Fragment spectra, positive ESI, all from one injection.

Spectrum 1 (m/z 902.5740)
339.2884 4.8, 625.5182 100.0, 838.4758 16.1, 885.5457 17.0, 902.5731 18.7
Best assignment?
C47H85NO13P+; most likely C47H81O13P as [M+NH4]+. No structure assigned. Confidence 0.98. It comes off at 322 s.
Annotated peaks: 339.2884 = C21H39O3+ | 885.5457 = C47H82O13P+ | 902.5731 = C47H85NO13P+ (precursor)

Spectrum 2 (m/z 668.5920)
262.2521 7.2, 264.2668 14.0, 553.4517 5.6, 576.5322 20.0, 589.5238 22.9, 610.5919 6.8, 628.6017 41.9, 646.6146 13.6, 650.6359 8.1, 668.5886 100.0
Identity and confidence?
C42H79NNaO3+; most likely C42H79NO3 as [M+Na]+. No structure assigned. Confidence 0.92. It comes off at 492 s.
Annotated peaks: 262.2521 = C18H32N+ | 668.5886 = C42H79NNaO3+ (precursor)

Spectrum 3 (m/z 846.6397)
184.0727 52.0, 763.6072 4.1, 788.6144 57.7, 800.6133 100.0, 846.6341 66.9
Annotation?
ether phosphatidylcholine; PC O-42:7; C50H88NO7P; [M+H]+. It comes off at 440 s.
Annotated peaks: 184.0727 = C5H15NO4P+ | 846.6341 = C50H89NO7P+ (precursor)

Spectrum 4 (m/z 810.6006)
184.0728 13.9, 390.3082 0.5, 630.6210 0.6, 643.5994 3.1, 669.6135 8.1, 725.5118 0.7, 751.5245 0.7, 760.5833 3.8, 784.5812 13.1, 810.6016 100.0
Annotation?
[M+H]+ of PC 38:4, C46H84NO8P. Confidence 0.91. It comes off at 493 s.
Annotated peaks: 184.0728 = C5H15NO4P+ | 643.5994 = C43H79O3+ | 725.5118 = C41H74O8P+ | 751.5245 = C43H76O8P+ | 760.5833 = C42H83NO8P+ | 784.5812 = C44H83NO8P+ | 810.6016 = C46H85NO8P+ (precursor)

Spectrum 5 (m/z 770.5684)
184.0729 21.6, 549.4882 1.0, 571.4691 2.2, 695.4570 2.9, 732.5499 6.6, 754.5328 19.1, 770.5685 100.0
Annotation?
Ion formula probably C43H81NO8P+. Class: Glycerophospholipids. Confidence 0.81. It comes off at 368 s.
Annotated peaks: 184.0729 = C5H15NO4P+ | 549.4882 = C35H65O4+ | 571.4691 = C37H63O4+ | 732.5499 = C40H79NO8P+ | 754.5328 = C42H77NO8P+ | 770.5685 = C43H81NO8P+ (precursor)

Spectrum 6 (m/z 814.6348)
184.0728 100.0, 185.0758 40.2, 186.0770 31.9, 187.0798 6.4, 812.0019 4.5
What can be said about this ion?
Fragments are those of a phosphatidylcholine. Mass fits PC 38:2, C46H88NO8P, as [M+H]+. Only the total of carbons and double bonds is known. It comes off at 417 s.
Annotated peaks: 184.0728 = C5H15NO4P+

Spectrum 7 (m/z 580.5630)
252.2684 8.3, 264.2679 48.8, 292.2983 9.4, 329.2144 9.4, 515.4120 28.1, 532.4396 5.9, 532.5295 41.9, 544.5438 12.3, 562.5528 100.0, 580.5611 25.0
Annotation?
Level 3: Cer 18:1;O2/19:0 | C37H73NO3 | [M+H]+. It comes off at 467 s.
Annotated peaks: 252.2684 = C17H34N+ | 264.2679 = C18H34N+ | 292.2983 = C20H38N+ | 544.5438 = C37H70NO+ | 562.5528 = C37H72NO2+ | 580.5611 = C37H74NO3+ (precursor)

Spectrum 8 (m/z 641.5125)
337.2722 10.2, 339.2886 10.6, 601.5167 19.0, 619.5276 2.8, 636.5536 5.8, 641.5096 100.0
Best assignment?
C39H70NaO5+; most likely C39H70O5 as [M+Na]+. No structure assigned. Class: Glycerolipids. Confidence 0.91. It comes off at 463 s.

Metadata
Organism or sample type: Mus musculus
Preparation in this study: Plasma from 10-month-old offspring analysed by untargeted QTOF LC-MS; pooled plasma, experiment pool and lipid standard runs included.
Material: plasma
Time: 10 months
Treatment: maternal Western high-fat diet, no BPA
Dataset: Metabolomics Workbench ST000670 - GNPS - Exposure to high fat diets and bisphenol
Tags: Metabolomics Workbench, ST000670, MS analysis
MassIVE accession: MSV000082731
